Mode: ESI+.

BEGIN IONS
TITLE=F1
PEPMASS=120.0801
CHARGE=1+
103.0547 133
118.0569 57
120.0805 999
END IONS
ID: The ion is C8H10N+. Possibly formed in the source. Observed at 1.3 min.
Assigned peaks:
  m/z 103.0547 C8H7+
  m/z 120.0805 precursor

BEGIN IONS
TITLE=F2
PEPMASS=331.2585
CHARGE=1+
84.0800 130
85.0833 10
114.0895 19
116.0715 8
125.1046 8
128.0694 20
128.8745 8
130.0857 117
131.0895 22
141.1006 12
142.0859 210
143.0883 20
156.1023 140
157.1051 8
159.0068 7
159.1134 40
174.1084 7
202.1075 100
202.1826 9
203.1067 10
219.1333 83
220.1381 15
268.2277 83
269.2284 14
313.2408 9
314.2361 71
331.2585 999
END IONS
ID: Ion C17H35N2O4+, likely [M+H]+ of C17H34N2O4; structure open. Likely class: Carboxylic acids and derivatives. Observed at 2.4 min.
Assigned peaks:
  m/z 84.0800 C5H10N+
  m/z 128.0694 C6H10NO2+
  m/z 130.0857 C6H12NO2+
  m/z 141.1006 C7H13N2O+
  m/z 142.0859 C7H12NO2+
  m/z 156.1023 C8H14NO2+
  m/z 159.1134 C7H15N2O2+
  m/z 202.1075 C9H16NO4+
  m/z 219.1333 C9H19N2O4+
  m/z 268.2277 C16H30NO2+
  m/z 331.2585 precursor

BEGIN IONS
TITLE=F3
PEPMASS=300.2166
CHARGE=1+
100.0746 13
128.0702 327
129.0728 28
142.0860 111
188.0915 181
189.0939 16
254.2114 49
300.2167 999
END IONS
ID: Ion C16H30NO4+, likely [M+H]+ of C16H29NO4; structure open. Likely class: Carboxylic acids and derivatives. Observed at 2.8 min.
Assigned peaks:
  m/z 128.0702 C6H10NO2+
  m/z 142.0860 C7H12NO2+
  m/z 188.0915 C8H14NO4+
  m/z 254.2114 C15H28NO2+
  m/z 300.2167 precursor
Possible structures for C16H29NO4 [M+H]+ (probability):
  4-(2-ethylhexoxy)-4-oxo-2-pyrrolidin-1-ylbutanoic acid, CCCCC(CC)COC(=O)CC(C(=O)O)N1CCCC1: 22%
  CCCCC(CC)COC(=O)CCN1CCCC1C(=O)O (in silico): 8%
  something else: 70%

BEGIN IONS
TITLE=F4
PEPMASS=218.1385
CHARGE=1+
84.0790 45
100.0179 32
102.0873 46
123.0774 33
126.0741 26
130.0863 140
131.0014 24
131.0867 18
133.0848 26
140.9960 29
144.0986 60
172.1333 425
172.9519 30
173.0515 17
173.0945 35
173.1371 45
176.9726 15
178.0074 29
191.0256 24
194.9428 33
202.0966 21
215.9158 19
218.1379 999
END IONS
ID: The ion is C10H20NO4+. Likely class: Carboxylic acids and derivatives. Observed at 1.7 min.
Assigned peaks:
  m/z 130.0863 C6H12NO2+
  m/z 133.0848 C6H13O3+
  m/z 172.1333 C9H18NO2+
  m/z 218.1379 precursor

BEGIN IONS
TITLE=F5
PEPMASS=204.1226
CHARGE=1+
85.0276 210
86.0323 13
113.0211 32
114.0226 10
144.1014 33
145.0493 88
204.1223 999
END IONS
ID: The ion is C9H18NO4+. Observed at 0.4 min.
Assigned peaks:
  m/z 85.0276 C4H5O2+
  m/z 144.1014 C7H14NO2+
  m/z 145.0493 C6H9O4+
  m/z 204.1223 precursor

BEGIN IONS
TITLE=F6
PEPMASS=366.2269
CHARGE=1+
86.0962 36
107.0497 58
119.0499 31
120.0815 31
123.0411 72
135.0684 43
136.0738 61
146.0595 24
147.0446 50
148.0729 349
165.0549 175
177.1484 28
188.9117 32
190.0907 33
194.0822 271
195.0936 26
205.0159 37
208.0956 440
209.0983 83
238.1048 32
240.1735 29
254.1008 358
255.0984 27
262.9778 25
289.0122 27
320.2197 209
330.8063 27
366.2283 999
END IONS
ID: Ion C20H32NO5+, likely [M+H]+ of C20H31NO5; structure open. Likely class: Carboxylic acids and derivatives. Observed at 2.8 min.
Assigned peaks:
  m/z 86.0962 C5H12N+
  m/z 107.0497 C7H7O+
  m/z 120.0815 C8H10N+
  m/z 146.0595 C9H8NO+
  m/z 147.0446 C9H7O2+
  m/z 165.0549 C9H9O3+
  m/z 177.1484 C9H21O3+
  m/z 208.0956 C11H14NO3+
  m/z 238.1048 C12H16NO4+
  m/z 240.1735 C17H22N+
  m/z 254.1008 C12H16NO5+
  m/z 320.2197 C19H30NO3+
  m/z 366.2283 precursor

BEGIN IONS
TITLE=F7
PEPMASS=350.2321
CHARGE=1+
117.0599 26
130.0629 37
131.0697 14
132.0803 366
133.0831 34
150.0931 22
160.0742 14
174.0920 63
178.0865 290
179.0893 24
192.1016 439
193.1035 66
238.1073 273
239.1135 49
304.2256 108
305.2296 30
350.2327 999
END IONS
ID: Ion C20H32NO4+, likely [M+H]+ of C20H31NO4; structure open. Likely class: Carboxylic acids and derivatives. Observed at 3.1 min.
Assigned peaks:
  m/z 132.0803 C9H10N+
  m/z 174.0920 C11H12NO+
  m/z 178.0865 C10H12NO2+
  m/z 192.1016 C11H14NO2+
  m/z 238.1073 C12H16NO4+
  m/z 304.2256 C19H30NO2+
  m/z 350.2327 precursor
Possible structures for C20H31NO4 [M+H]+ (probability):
  CCCCC(CC)COC(=O)CCNC(Cc1ccccc1)C(=O)O (in silico): 16%
  something else: 84%

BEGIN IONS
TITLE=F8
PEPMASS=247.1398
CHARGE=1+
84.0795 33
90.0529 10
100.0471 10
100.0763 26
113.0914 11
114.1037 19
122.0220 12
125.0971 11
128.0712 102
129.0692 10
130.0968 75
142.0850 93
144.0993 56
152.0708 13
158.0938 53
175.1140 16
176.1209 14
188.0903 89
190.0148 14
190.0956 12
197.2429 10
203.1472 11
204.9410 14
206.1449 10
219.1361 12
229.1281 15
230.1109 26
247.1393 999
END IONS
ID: Ion C9H19N4O4+, likely [M+H]+ of C9H18N4O4; structure open. Likely class: Carboxylic acids and derivatives. Observed at 2.4 min.
Assigned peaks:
  m/z 84.0795 C5H10N+
  m/z 100.0763 C5H10NO+
  m/z 128.0712 C6H10NO2+
  m/z 130.0968 C5H12N3O+
  m/z 142.0850 C7H12NO2+
  m/z 152.0708 C8H10NO2+
  m/z 188.0903 C8H14NO4+
  m/z 229.1281 C9H17N4O3+
  m/z 230.1109 C9H16N3O4+
  m/z 247.1393 precursor
Possible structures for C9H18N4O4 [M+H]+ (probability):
  5-carbamimidamido-2-(2-carboxyethylamino)pentanoic acid, N=C(N)NCCCC(NCCC(=O)O)C(=O)O: 40%
  Octopine, CC(NC(CCCNC(=N)N)C(=O)O)C(=O)O: 20%
  something else: 40%

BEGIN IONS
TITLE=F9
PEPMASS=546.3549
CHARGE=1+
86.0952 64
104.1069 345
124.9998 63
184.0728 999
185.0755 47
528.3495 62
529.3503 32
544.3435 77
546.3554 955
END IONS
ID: Level 3: LPC 20:3 | C28H52NO7P | [M+H]+. Double-bond position and branching are not determined. Observed at 4.5 min.
Assigned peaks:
  m/z 86.0952 C5H12N+
  m/z 104.1069 C5H14NO+
  m/z 124.9998 C2H6O4P+
  m/z 184.0728 C5H15NO4P+
  m/z 546.3554 precursor

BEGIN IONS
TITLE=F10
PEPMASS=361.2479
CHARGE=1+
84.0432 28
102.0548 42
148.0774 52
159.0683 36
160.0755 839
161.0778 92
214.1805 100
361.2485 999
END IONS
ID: Ion C21H33N2O3+, likely [M+H]+ of C21H32N2O3; structure open. Likely class: Indoles and derivatives. Observed at 2.9 min.
Assigned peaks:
  m/z 102.0548 C4H8NO2+
  m/z 160.0755 C10H10NO+
  m/z 214.1805 C12H24NO2+
  m/z 361.2485 precursor
Possible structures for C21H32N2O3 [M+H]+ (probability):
  CCCCCCCCOC(=O)CCNCCc1c[nH]c2ccc(O)cc12 (in silico): 9%
  CCCCC(CC)COC(=O)CCNCCc1c[nH]c2ccc(O)cc12 (in silico): 8%
  something else: 83%

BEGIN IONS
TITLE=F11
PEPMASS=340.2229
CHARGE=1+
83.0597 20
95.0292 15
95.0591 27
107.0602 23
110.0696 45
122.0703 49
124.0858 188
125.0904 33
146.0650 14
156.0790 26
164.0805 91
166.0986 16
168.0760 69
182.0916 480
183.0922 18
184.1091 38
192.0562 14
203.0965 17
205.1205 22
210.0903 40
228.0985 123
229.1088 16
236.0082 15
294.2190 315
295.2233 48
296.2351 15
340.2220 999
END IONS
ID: Ion C17H30N3O4+, likely [M+H]+ of C17H29N3O4; structure open. Likely class: Carboxylic acids and derivatives. Observed at 2.4 min.
Assigned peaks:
  m/z 83.0597 C4H7N2+
  m/z 95.0591 C5H7N2+
  m/z 107.0602 C6H7N2+
  m/z 122.0703 C6H8N3+
  m/z 124.0858 C6H10N3+
  m/z 156.0790 C11H10N+
  m/z 164.0805 C8H10N3O+
  m/z 168.0760 C7H10N3O2+
  m/z 182.0916 C8H12N3O2+
  m/z 205.1205 C13H17O2+
  m/z 228.0985 C9H14N3O4+
  m/z 340.2220 precursor
Possible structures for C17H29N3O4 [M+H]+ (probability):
  CCCCCCCCOC(=O)CCNC(Cc1cnc[nH]1)C(=O)O (in silico): 20%
  something else: 80%

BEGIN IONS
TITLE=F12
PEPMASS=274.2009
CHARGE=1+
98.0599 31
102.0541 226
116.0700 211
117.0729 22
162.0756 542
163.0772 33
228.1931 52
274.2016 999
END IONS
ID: Level 3: related to the [M+H]+ ion of aminoadipic-acid-C10:0, CCCCCCCCCC(=O)NC(CCCC(=O)O)C(=O)O, with -C2H2O (-42.0106 Da). So [M+H]+ of C14H27NO4. The formula is firmer than the structure. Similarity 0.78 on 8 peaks. Observed at 2.7 min.
Assigned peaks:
  m/z 98.0599 C5H8NO+
  m/z 102.0541 C4H8NO2+
  m/z 116.0700 C5H10NO2+
  m/z 162.0756 C6H12NO4+
  m/z 274.2016 precursor

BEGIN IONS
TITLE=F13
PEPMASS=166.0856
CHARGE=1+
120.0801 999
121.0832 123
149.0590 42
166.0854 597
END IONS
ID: Best structure, with high confidence: Phenylalanine, NC(Cc1ccccc1)C(=O)O (C9H11NO2, [M+H]+). Likely class: Carboxylic acids and derivatives. Observed at 1.2 min.
Assigned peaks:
  m/z 120.0801 C8H10N+ phenylalanine immonium
  m/z 149.0590 C9H9O2+
  m/z 166.0854 precursor
Possible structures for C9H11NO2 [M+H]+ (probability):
  Phenylalanine, NC(Cc1ccccc1)C(=O)O: 93%
  something else: 7%

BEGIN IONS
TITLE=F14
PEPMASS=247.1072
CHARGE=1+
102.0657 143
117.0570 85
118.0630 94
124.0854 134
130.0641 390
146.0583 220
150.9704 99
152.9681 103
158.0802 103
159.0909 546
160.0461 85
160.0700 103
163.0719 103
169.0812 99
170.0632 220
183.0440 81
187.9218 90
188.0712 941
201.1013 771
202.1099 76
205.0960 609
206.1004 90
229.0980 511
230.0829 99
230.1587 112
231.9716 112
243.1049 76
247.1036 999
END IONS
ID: Level 3: C13H14N2O3 | [M+H]+ | N-Acetyltryptophan or isomer | CC(O)=NC(Cc1c[nH]c2ccccc12)C(=O)O. Compound class: Carboxylic acids and derivatives. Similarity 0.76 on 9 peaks. Observed at 2.2 min.
Assigned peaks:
  m/z 130.0641 C9H8N+
  m/z 146.0583 C9H8NO+
  m/z 158.0802 C7H12NO3+
  m/z 159.0909 C10H11N2+
  m/z 188.0712 C11H10NO2+
  m/z 201.1013 C12H13N2O+
  m/z 205.0960 C11H13N2O2+
  m/z 229.0980 C13H13N2O2+

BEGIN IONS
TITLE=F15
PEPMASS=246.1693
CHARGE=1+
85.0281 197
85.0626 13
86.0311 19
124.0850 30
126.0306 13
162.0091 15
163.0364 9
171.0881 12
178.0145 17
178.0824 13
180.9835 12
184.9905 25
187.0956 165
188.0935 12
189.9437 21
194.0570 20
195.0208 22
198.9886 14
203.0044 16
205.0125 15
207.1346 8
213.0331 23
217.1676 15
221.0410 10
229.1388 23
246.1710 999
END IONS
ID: The ion is C12H24NO4+. Observed at 2.0 min.
Assigned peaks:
  m/z 85.0281 C4H5O2+
  m/z 187.0956 C9H15O4+
  m/z 246.1710 precursor

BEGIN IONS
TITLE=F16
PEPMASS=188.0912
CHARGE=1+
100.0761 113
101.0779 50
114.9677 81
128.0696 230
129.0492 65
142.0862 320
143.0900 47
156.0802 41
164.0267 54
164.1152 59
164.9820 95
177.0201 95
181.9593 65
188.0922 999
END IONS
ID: Ion C8H14NO4+, likely [M+H]+ of C8H13NO4; structure open. Likely class: Carboxylic acids and derivatives. Observed at 2.8 min.
Assigned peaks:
  m/z 100.0761 C5H10NO+
  m/z 128.0696 C6H10NO2+
  m/z 142.0862 C7H12NO2+
  m/z 188.0922 precursor

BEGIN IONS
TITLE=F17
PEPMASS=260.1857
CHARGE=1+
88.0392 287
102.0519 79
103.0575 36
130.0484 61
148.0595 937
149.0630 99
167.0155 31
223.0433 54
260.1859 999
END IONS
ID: The ion is C13H26NO4+. Likely class: Carboxylic acids and derivatives. Observed at 2.7 min.
Assigned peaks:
  m/z 88.0392 C3H6NO2+
  m/z 130.0484 C5H8NO3+
  m/z 148.0595 C5H10NO4+
  m/z 260.1859 precursor

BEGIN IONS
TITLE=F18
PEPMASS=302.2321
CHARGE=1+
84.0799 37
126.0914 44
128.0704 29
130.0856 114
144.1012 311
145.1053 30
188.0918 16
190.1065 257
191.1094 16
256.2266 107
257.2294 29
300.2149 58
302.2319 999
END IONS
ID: The ion is C16H32NO4+. Likely class: Carboxylic acids and derivatives. Observed at 2.8 min.
Assigned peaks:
  m/z 84.0799 C5H10N+
  m/z 126.0914 C7H12NO+
  m/z 128.0704 C6H10NO2+
  m/z 130.0856 C6H12NO2+
  m/z 144.1012 C7H14NO2+
  m/z 188.0918 C8H14NO4+
  m/z 190.1065 C8H16NO4+
  m/z 256.2266 C15H30NO2+
  m/z 302.2319 precursor

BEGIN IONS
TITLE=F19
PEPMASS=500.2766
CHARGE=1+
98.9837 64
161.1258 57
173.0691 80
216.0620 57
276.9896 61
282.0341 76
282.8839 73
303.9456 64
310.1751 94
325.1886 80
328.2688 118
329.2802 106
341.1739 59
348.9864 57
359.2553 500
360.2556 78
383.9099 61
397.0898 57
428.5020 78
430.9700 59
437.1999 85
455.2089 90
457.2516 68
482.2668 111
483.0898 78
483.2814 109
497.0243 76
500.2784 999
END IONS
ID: Lipid: LPE 20:5 (C25H42NO7P, [M+H]+). Double-bond position and branching are not determined. Observed at 3.8 min.
Assigned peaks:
  m/z 98.9837 H4O4P+
  m/z 216.0620 C5H15NO6P+
  m/z 310.1751 C13H29NO5P+
  m/z 329.2802 C23H37O+
  m/z 341.1739 C17H28NO4P+•
  m/z 359.2553 C23H35O3+
  m/z 482.2668 C25H41NO6P+
  m/z 500.2784 precursor

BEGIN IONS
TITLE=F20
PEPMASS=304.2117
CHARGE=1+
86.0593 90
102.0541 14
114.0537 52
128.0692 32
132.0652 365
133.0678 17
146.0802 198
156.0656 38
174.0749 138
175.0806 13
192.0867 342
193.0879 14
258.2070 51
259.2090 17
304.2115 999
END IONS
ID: The ion is C15H30NO5+. Likely class: Carboxylic acids and derivatives. Observed at 2.7 min.
Assigned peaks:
  m/z 86.0593 C4H8NO+
  m/z 114.0537 C5H8NO2+
  m/z 128.0692 C6H10NO2+
  m/z 132.0652 C5H10NO3+
  m/z 146.0802 C6H12NO3+
  m/z 156.0656 C7H10NO3+
  m/z 174.0749 C7H12NO4+
  m/z 192.0867 C7H14NO5+
  m/z 258.2070 C14H28NO3+
  m/z 304.2115 precursor

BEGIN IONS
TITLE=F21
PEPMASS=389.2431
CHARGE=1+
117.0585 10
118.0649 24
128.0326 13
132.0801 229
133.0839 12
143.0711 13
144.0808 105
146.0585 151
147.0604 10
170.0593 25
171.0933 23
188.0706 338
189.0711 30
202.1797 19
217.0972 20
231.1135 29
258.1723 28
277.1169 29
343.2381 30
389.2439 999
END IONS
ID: Level 3: related to the [M+H]+ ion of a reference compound, CCCCCCCCCNC(Cc1c[nH]c2ccccc12)C(=O)O, with +C2H2O2 (+58.0055 Da). That gives C22H32N2O4 ([M+H]+). The scaffold is a hypothesis. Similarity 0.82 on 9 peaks. Observed at 3.1 min.
Assigned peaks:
  m/z 118.0649 C8H8N+
  m/z 132.0801 C9H10N+
  m/z 144.0808 C10H10N+
  m/z 146.0585 C9H8NO+
  m/z 170.0593 C11H8NO+
  m/z 188.0706 C11H10NO2+
  m/z 202.1797 C11H24NO2+
  m/z 343.2381 C21H31N2O2+
  m/z 389.2439 precursor

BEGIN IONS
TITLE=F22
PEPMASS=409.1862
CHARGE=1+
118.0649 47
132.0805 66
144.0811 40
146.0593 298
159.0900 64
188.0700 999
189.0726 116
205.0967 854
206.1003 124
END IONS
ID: The ion is C22H25N4O4+. Likely class: Indoles and derivatives. Observed at 1.8 min.
Assigned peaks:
  m/z 118.0649 C8H8N+
  m/z 132.0805 C9H10N+
  m/z 146.0593 C9H8NO+
  m/z 159.0900 C10H11N2+
  m/z 188.0700 C11H10NO2+
  m/z 205.0967 C11H13N2O2+

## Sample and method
Species: Mus musculus
Acquired on: maXis
Sample: health: autism spectrum disorder model
Data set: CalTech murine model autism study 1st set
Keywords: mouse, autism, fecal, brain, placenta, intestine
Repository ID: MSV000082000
